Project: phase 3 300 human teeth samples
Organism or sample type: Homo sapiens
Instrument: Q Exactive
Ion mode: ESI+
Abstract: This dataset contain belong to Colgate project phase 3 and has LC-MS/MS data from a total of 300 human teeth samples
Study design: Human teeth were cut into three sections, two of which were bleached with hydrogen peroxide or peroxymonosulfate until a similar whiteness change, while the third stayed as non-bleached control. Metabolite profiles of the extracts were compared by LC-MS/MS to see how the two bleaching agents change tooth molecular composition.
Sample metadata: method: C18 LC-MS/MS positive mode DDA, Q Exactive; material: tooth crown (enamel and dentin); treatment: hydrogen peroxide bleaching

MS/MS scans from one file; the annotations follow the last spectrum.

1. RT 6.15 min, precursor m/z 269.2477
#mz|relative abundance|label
55.0548|12|C4H7+
57.0340|14|C3H5O+
57.0703|16|C4H9+
69.0703|100|C5H9+
71.0860|7|C5H11+
81.0702|15|C6H9+
83.0856|19|C6H11+
85.0652|11|C5H9O+
95.0613|6|
95.0857|31|C7H11+
97.1014|18|C7H13+
99.0807|9|C6H11O+
107.0861|12|C8H11+
109.1015|81|C8H13+
111.1171|22|C8H15+
121.1014|21|C9H13+
123.1170|70|C9H15+
127.1120|24|C8H15O+
135.1172|26|C10H15+
137.1327|26|C10H17+
149.1327|31|
151.1482|16|C11H19+
163.1485|22|
165.1642|18|C12H21+
177.1638|16|
191.1801|17|C14H23+
2. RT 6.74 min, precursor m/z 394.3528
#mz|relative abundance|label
57.0705|4|
71.0859|3|
89.0598|100|
107.0704|9|C4H11O3+
133.0863|58|
151.0967|11|C6H15O4+
177.1122|6|
195.1232|49|C8H19O5+
3. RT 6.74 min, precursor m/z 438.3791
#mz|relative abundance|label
89.0599|100|
90.0631|7|
133.0863|68|
134.0896|9|
151.0966|5|C6H15O4+
177.1124|7|
195.1231|4|C8H19O5+
239.1491|15|C10H23O6+
240.1528|4|
4. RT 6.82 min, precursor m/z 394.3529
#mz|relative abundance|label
57.0704|5|C4H9+
85.1016|3|
89.0599|100|
107.0706|11|C4H11O3+
133.0864|52|
149.0237|3|
151.0968|12|C6H15O4+
177.1124|7|
195.1233|44|C8H19O5+
5. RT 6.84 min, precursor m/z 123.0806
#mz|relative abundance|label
67.0547|2|C5H7+
79.0180|2|C5H3O+
79.0543|1|C6H7+
81.0703|2|C6H9+
83.0607|1|
89.9297|1|
123.0807|100|C8H11O+ precursor

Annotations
1 (269.2477): Likely formula C17H32O2 ([M+H]+, ion C17H33O2+).
Chance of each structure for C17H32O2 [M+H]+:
  0.16 CC(O)CC1C(C)(O)CCC2C(C)(C)CCCC21C
  0.84 none of these
2 (394.3528): Likely formula C21H44O5 ([M+NH4]+, ion C21H48NO5+). Class: Organooxygen compounds.
Chance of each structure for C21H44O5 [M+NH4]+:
  0.13 2-[2-[2-(2-tridecoxyethoxy)ethoxy]ethoxy]ethanol, CCCCCCCCCCCCCOCCOCCOCCOCCO
  0.06 2-[2-[2-(2-tridecan-7-yloxyethoxy)ethoxy]ethoxy]ethanol, CCCCCCC(CCCCCC)OCCOCCOCCOCCO
  0.04 CCCCCCCCCCCC(C)OCCOCCOCCOCCO (in silico)
  0.77 none of these
3 (438.3791): Likely formula C23H48O6 ([M+NH4]+, ion C23H52NO6+). Class: Organooxygen compounds.
Chance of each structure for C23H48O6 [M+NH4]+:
  0.13 2-[2-[2-[2-(2-tridecoxyethoxy)ethoxy]ethoxy]ethoxy]ethanol, CCCCCCCCCCCCCOCCOCCOCCOCCOCCO
  0.08 CCCCCCCCCCCC(C)OCCOCCOCCOCCOCCO (in silico)
  0.03 CCCCCCCC(CCCCC)OCCOCCOCCOCCOCCO
  0.76 none of these
4 (394.3529): Likely formula C21H44O5 ([M+NH4]+, ion C21H48NO5+). Class: Organooxygen compounds.
Chance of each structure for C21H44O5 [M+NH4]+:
  0.13 2-[2-[2-(2-tridecoxyethoxy)ethoxy]ethoxy]ethanol, CCCCCCCCCCCCCOCCOCCOCCOCCO
  0.06 2-[2-[2-(2-tridecan-7-yloxyethoxy)ethoxy]ethoxy]ethanol, CCCCCCC(CCCCCC)OCCOCCOCCOCCO
  0.04 CCCCCCCCCCCC(C)OCCOCCOCCOCCO (in silico)
  0.77 none of these
5 (123.0806): Likely formula C8H10O ([M+H]+, ion C8H11O+).
Chance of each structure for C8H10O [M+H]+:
  0.27 4-Methylbenzyl alcohol, Cc1ccc(CO)cc1
  0.06 1,3-dimethyl-2-oxabicyclo[3.2.0]hepta-3,6-diene, CC1=CC2C=CC2(C)O1
  0.05 3-methylbenzyl alcohol, Cc1cccc(CO)c1
  0.62 none of these
